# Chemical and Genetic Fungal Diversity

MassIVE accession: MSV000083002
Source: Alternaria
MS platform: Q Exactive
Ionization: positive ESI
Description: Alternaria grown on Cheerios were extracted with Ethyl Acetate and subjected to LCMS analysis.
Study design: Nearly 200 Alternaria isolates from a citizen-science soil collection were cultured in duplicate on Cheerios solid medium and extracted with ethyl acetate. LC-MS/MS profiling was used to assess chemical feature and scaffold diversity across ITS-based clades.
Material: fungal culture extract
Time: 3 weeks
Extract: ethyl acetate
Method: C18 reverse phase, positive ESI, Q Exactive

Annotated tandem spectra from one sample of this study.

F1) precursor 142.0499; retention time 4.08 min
142.050;999 C6H8NO3+ (precursor),100.039;175 C4H6NO2+ (loss of C2H2O),97.028;129 C5H5O2+ (loss of CH3NO),115.039;128 C5H7O3+ (loss of HCN),125.023;117 C6H5O3+ (loss of NH3),124.039;55 C6H6NO2+ (loss of H2O),55.018;51 C3H3O+ (loss of C3H5NO2),72.044;33 C3H6NO+ (loss of C3H2O2),96.044;33 C5H6NO+ (loss of CH2O2),74.060;21,71.049;14 C4H7O+ (loss of C2HNO2),128.062;13,81.070;10,95.086;10,97.065;10,55.055;9 C4H7+ (loss of C2HNO3),114.055;9 C5H8NO2+ (loss of CO),83.013;9 C4H3O2+ (loss of C2H5NO),97.102;9,116.042;8,81.034;7 C5H5O+ (loss of CH3NO2),101.043;7,53.039;7,69.034;7,56.050;6,83.049;6,84.081;6,82.029;6,71.086;5,98.032;5,126.027;5
Call: C6H8NO3+; most likely C6H7NO3 as [M+H]+. No structure assigned. Estimated probability 0.86.
Candidates for C6H7NO3 [M+H]+, with the chance of each: azepane-2,4,5-trione, O=C1CC(=O)C(=O)CCN1 (0.06); 4-acetyl-3-hydroxy-1,2-dihydropyrrol-5-one, CC(=O)C1=C(O)CNC1=O (0.04); 4-hydroxy-6-oxo-2,3-dihydro-1H-pyridine-5-carbaldehyde, O=CC1=C(O)CCNC1=O (0.03); 3-acetyl-4-hydroxy-1,2-dihydropyrrol-5-one, CC(=O)C1=C(O)C(=O)NC1 (0.03); something else (0.84)

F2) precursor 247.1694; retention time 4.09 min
247.169;999 C16H23O2+ (precursor),187.148;692 C14H19+ (loss of C2H4O2),159.117;614 C12H15+ (loss of C4H8O2),145.101;370 C11H13+,201.164;197 C15H21+ (loss of CH2O2),95.086;146 C7H11+,147.117;131 C11H15+,191.107;125 C12H15O2+ (loss of C4H8),119.086;120 C9H11+,105.070;119 C8H9+,177.091;119 C11H13O2+ (loss of C5H10),163.075;107 C10H11O2+ (loss of C6H12),109.101;104 C8H13+,133.101;101 C10H13+,229.159;86 C16H21O+ (loss of H2O),205.122;76 C13H17O2+ (loss of C3H6),81.070;75 C6H9+,131.086;75 C10H11+,107.086;61 C8H11+,93.070;57 C7H9+,188.152;56,173.132;55 C13H17+ (loss of C3H6O2),139.075;53 C8H11O2+,175.112;49 C12H15O+ (loss of C4H8O),161.096;47 C11H13O+ (loss of C5H10O),187.113;46 C13H15O+ (loss of C3H8O),160.120;45,149.096;44 C10H13O+ (loss of C6H10O),121.101;41,69.070;37 C5H9+,185.133;37 C14H17+ (loss of C2H6O2),161.132;36 C12H17+ (loss of C4H6O2),153.091;35 C9H13O2+ (loss of C7H10),211.148;34 C16H19+ (loss of 2 H2O),165.091;33 C10H13O2+ (loss of C6H10),143.086;28 C11H11+
Call: Composition C16H23O2+; not identified further. Estimated probability 1.00.

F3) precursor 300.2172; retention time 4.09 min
247.169;999 C16H23O2+ (loss of 2 H2O + NH3),159.117;384 C12H15+,205.122;215 C13H17O2+ (loss of C3H13NO2),187.148;176 C14H19+,167.107;163 C10H15O2+,265.180;145 C16H25O3+ (loss of H2O + NH3),201.164;140 C15H21+ (loss of CH9NO4),179.107;127,248.173;116,163.075;110 C10H11O2+,161.096;106 C11H13O+,139.075;88 C8H11O2+,219.174;87 C15H23O+ (loss of CH7NO3),177.091;81,133.101;74 C10H13+,145.101;72 C11H13+,109.101;65 C8H13+,127.112;59 C8H15O+,229.159;56 C16H21O+ (loss of H9NO3),147.117;55 C11H15+,95.086;49 C7H11+,119.086;45 C9H11+,145.065;44 C10H9O+,175.112;44,133.065;43 C9H9O+,107.086;38,121.101;37,237.185;35,191.107;35,149.096;35,177.164;34,160.120;34,81.070;31,105.070;31,153.091;30,93.070;29
Call: C16H30NO4+; most likely C16H26O4 as [M+NH4]+. No structure assigned. Estimated probability 0.99.
Candidates for C16H26O4 [M+NH4]+, with the chance of each: CC12CCC3C(C)(C)C(O)CC(O)C3(C)C1CC(=O)O2 (0.11); CC12CC(O)C3C(C)(C)C(O)CCC3(C)C1CC(=O)O2 (0.06); something else (0.83)

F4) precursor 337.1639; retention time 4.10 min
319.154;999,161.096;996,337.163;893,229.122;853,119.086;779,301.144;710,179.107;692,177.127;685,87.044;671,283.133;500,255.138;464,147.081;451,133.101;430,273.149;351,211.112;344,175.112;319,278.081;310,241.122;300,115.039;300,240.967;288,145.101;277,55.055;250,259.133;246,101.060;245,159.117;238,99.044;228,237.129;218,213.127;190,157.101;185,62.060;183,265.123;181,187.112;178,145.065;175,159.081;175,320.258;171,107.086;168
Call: No annotation.

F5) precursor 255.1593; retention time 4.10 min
81.070;999 C6H9+,178.086;762,111.044;724 C6H7O2+,159.117;712 C12H15+ (loss of C2H8O4),219.138;675 C14H19O2+ (loss of 2 H2O),237.146;651,107.086;632 C8H11+,99.080;611 C6H11O+,150.091;540,238.180;535,62.060;478,177.127;456 C12H17O+ (loss of C2H6O3),95.086;445 C7H11+,135.081;399 C9H11O+,191.143;377 C13H19O+ (loss of CH2O2 + H2O),121.101;364,93.070;354 C7H9+,163.075;348,238.108;347,69.070;340 C5H9+,113.060;337 C6H9O2+,87.044;335 C4H7O2+,183.117;323 C14H15+ (loss of H8O4),133.101;310 C10H13+,97.065;301 C6H9O+,201.127;298 C14H17O+ (loss of 3 H2O),210.112;297,119.086;288 C9H11+,79.054;285 C6H7+,99.044;269 C5H7O2+,71.049;269 C4H7O+,138.055;261,173.133;260 C13H17+ (loss of CH6O4),115.039;259 C5H7O3+,137.060;259 C8H9O2+,131.086;249 C10H11+
Call: Composition C14H23O4+; not identified further. Estimated probability 0.90.

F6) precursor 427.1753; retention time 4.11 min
135.044;999 C8H7O2+,149.060;184 C9H9O2+,205.086;92 C12H13O3+,136.048;52,189.091;38,187.075;27,133.065;21
Call: Tentative composition C24H27O7+. Estimated probability 0.66.

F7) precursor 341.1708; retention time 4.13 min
341.171;999 C16H25N2O6+ (precursor),267.170;552 C14H23N2O3+ (loss of C2H2O3),313.176;463 C15H25N2O5+ (loss of CO),295.165;436 C15H23N2O4+ (loss of CH2O2),168.102;372 C9H14NO2+,323.160;154 C16H23N2O5+ (loss of H2O),288.102;133,84.081;128 C5H10N+,306.112;83,184.133;71 C10H18NO2+,268.174;55,314.179;49,249.160;48 C14H21N2O2+ (loss of C2H4O4),296.169;45,221.165;29 C13H21N2O+,156.102;29 C8H14NO2+,196.097;27 C10H14NO3+,324.163;23,135.044;22,324.123;21,266.081;20,169.106;20,170.118;20,120.081;14,239.175;13,161.060;12,150.091;11,187.075;11
Call: C16H25N2O6+; most likely C16H24N2O6 as [M+H]+. No structure assigned. Estimated probability 0.86.

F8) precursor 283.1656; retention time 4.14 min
255.170;999 C13H23N2O3+ (loss of CO),283.165;874 C14H23N2O4+ (precursor),209.165;391 C12H21N2O+ (loss of C2H2O3),110.096;339 C7H12N+,237.160;268 C13H21N2O2+ (loss of CH2O2),256.174;84,84.081;66 C5H10N+,81.070;47 C6H9+,98.096;47 C6H12N+,112.112;40 C7H14N+,181.170;40,265.181;28,210.169;27,99.080;24,155.070;24,238.163;23,247.169;22
Call: C14H23N2O4+; most likely C14H22N2O4 as [M+H]+. No structure assigned. Estimated probability 0.86.

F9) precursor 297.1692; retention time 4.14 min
243.138;999 C16H19O2+ (loss of 3 H2O),137.060;954 C8H9O2+,123.080;803 C8H11O+,261.149;655 C16H21O3+ (loss of 2 H2O),109.065;574 C7H9O+,279.159;536 C16H23O4+ (loss of H2O),151.075;531 C9H11O2+,225.128;407 C16H17O+ (loss of H8O4),147.080;229 C10H11O+,95.086;218 C7H11+,107.086;207 C8H11+,81.070;195 C6H9+,105.070;192 C8H9+,177.091;181 C11H13O2+,207.117;176 C16H15+ (loss of H10O5),215.143;160 C15H19O+ (loss of CH6O4),197.133;155 C15H17+,79.054;121 C6H7+,165.091;113 C10H13O2+,244.141;110,133.065;108 C9H9O+,183.117;105 C14H15+,155.070;102 C8H11O3+,159.080;101 C11H11O+,131.086;100 C10H11+,251.177;95,161.096;84 C11H13O+,97.065;82 C6H9O+,201.128;82 C14H17O+ (loss of C2H8O4),119.086;78 C9H11+,233.154;72 C15H21O2+ (loss of CH2O2 + H2O),95.049;69 C6H7O+,72.081;68,135.081;66 C9H11O+,93.070;66 C7H9+,127.075;61 C7H11O2+
Call: Composition C16H25O5+; not identified further. Estimated probability 1.00.

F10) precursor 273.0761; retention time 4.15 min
273.076;999 C15H13O5+ (precursor),255.065;532 C15H11O4+ (loss of H2O),227.070;174 C14H11O3+ (loss of CH2O2),245.081;137 C14H13O4+ (loss of CO),199.075;65 C13H11O2+ (loss of C2H2O3),256.069;45,231.065;35 C13H11O4+ (loss of C2H2O),217.086;23 C13H13O3+ (loss of C2O2),203.070;22 C12H11O3+ (loss of C3H2O2),258.052;15,213.055;15,145.101;15,228.074;14,241.049;14,159.117;12,246.084;11
Call: C15H13O5+; most likely C15H12O5 as [M+H]+. No structure assigned. Estimated probability 0.92.
Candidates for C15H12O5 [M+H]+, with the chance of each: Toralactone, COc1cc(O)c2c(O)c3c(=O)oc(C)cc3cc2c1 (0.05); CC1=Cc2cc3c(c(O)c2C(C)O1)C(=O)C=C(O)C3=O (0.04); alternariol monomethyl ether, COc1cc(O)c2c(=O)oc3cc(O)cc(C)c3c2c1 (0.03); something else (0.88)

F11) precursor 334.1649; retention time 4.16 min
149.060;999 C9H9O2+,168.102;658 C9H14NO2+,316.154;656 C18H22NO4+ (loss of H2O),334.165;164 C18H24NO5+ (precursor),156.102;139 C8H14NO2+,293.058;107,288.053;74,270.042;73,317.159;72,317.081;65,135.044;45 C8H7O2+,150.063;44,150.091;37,169.105;32,97.065;25,112.039;22,161.060;22,95.086;22,311.069;21
Call: Composition C18H24NO5+; not identified further. Estimated probability 0.96.

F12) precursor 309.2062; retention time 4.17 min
137.060;999 C8H9O2+,109.065;744 C7H9O+,135.117;405 C10H15+,71.049;394 C4H7O+,95.086;376 C7H11+,291.195;365 C18H27O3+ (loss of H2O),273.185;360 C18H25O2+ (loss of 2 H2O),309.205;332 C18H29O4+ (precursor),93.070;257 C7H9+,81.070;239 C6H9+,121.101;237,107.086;187 C8H11+,79.054;161 C6H7+,165.091;146 C10H13O2+,147.080;141 C10H11O+,83.086;126 C6H11+,163.112;109 C11H15O+,145.101;104 C11H13+,119.086;102 C9H11+,153.127;95 C10H17O+,107.049;91 C7H7O+,67.054;88 C5H7+,255.175;87 C18H23O+ (loss of 3 H2O),95.049;85 C6H7O+,159.117;82 C12H15+,133.101;73 C10H13+,97.065;72 C6H9O+,121.065;70 C8H9O+,105.070;68 C8H9+,237.164;68 C18H21+ (loss of H8O4),69.070;65 C5H9+,131.086;65 C10H11+,139.075;58 C8H11O2+,111.080;54 C7H11O+,109.101;53 C8H13+,175.096;52 C8H15O4+
Call: Composition C18H29O4+; not identified further. Estimated probability 0.99.

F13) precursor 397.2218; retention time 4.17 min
197.081;999 C10H13O4+,179.070;265 C10H11O3+,215.091;138 C10H15O5+,137.060;101 C8H9O2+,177.091;97 C11H13O2+,198.084;81,151.075;78 C9H11O2+,223.096;70 C12H15O4+,141.055;58 C7H9O3+,169.050;41 C8H9O4+,123.044;35,325.179;33,343.190;32,247.169;29,361.200;29,95.049;27,205.086;26,107.086;25,229.159;25,161.060;24,180.074;22,135.044;20
Call: Tentative composition C21H33O7+. Estimated probability 0.89.

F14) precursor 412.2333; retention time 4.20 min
412.232;999 C21H34NO7+ (precursor),198.113;431 C10H16NO3+,224.128;342 C12H18NO3+,226.108;128 C11H16NO4+,153.091;111 C9H13O2+,394.221;90 C21H32NO6+ (loss of H2O),125.096;89 C8H13O+,97.101;85 C7H13+,187.075;83 C12H11O2+,370.222;79 C19H32NO6+ (loss of C2H2O),352.212;73 C19H30NO5+ (loss of C2H4O2),271.060;61,154.050;59 C7H8NO3+,168.066;49 C8H10NO3+,107.086;47 C8H11+,181.086;46 C10H13O3+,81.070;46 C6H9+,161.096;45 C11H13O+,376.214;40,83.086;40 C6H11+,210.113;40 C11H16NO3+,180.102;37 C10H14NO2+,135.044;37 C8H7O2+,240.124;37 C12H18NO4+,133.101;36 C10H13+,109.101;35 C8H13+,55.055;34 C4H7+,182.118;33 C10H16NO2+,156.102;32 C8H14NO2+,199.116;32,151.112;30 C10H15O+,150.091;30 C9H12NO+,225.131;29,95.086;29 C7H11+,67.054;28 C5H7+,142.050;25 C6H8NO3+
Call: Composition C21H34NO7+; not identified further. Estimated probability 0.93.

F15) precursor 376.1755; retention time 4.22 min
316.154;999 C18H22NO4+ (loss of C2H4O2),149.060;936 C9H9O2+,168.102;554 C9H14NO2+,334.165;503 C18H24NO5+ (loss of C2H2O),156.102;121 C8H14NO2+,135.044;120 C8H7O2+,317.158;102,376.172;72 C20H26NO6+ (precursor),208.094;64,179.070;63 C10H11O3+,341.175;60,359.182;60,150.063;57,335.168;55,161.060;51 C10H9O2+,123.044;46 C7H7O2+,187.075;45 C12H11O2+,205.086;44 C12H13O3+,95.086;41 C7H11+,189.091;39,192.063;39,107.086;37,169.105;32,276.084;31,145.101;29,161.096;27,109.101;27,95.049;27,133.101;27,323.164;25,313.181;25,187.148;23,295.169;23,159.080;22,119.086;22,358.167;21
Call: Composition C20H26NO6+; not identified further. Estimated probability 0.99.

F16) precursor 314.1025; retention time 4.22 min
120.044;999 C7H6NO+,138.055;955 C7H8NO2+,133.065;352 C9H9O+,131.049;132 C9H7O+,177.055;126 C10H9O3+,149.060;58 C9H9O2+,105.070;57 C8H9+,135.044;51 C8H7O2+,159.044;39,121.048;34,139.059;32
Call: C17H16NO5+; most likely C17H15NO5 as [M+H]+. No structure assigned. Estimated probability 0.97.

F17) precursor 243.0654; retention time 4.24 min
243.065;999 C14H11O4+ (precursor),187.075;253 C12H11O2+ (loss of C2O2),215.070;193 C13H11O3+ (loss of CO),184.052;73 C12H8O2+•,183.044;40 C12H7O2+ (loss of C2H4O2),200.047;38 C12H8O3+•,159.080;27 C11H11O+ (loss of C3O3),156.057;22,172.052;21,169.065;19 C12H9O+ (loss of C2H2O3),167.049;17 C12H7O+ (loss of C2H4O3),188.079;15,155.049;15 C11H7O+ (loss of C3H4O3),197.060;13 C13H9O2+ (loss of CH2O2),139.054;12 C11H7+,216.074;12,157.065;11 C11H9O+ (loss of C3H2O3),128.062;11,144.057;10,171.080;9,185.058;9,228.042;9,211.039;8,201.054;7,199.076;6,141.070;6,173.096;6,129.070;6,131.086;6,224.070;6,168.057;6
Call: Composition C14H11O4+; not identified further. Estimated probability 1.00.

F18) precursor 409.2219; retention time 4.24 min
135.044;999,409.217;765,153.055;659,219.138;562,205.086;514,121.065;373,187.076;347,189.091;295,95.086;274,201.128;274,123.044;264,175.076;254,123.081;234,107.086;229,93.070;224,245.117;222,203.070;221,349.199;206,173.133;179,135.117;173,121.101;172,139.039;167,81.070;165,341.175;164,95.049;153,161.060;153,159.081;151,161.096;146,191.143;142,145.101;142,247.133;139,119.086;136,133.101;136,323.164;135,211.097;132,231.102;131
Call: No confident match or formula.
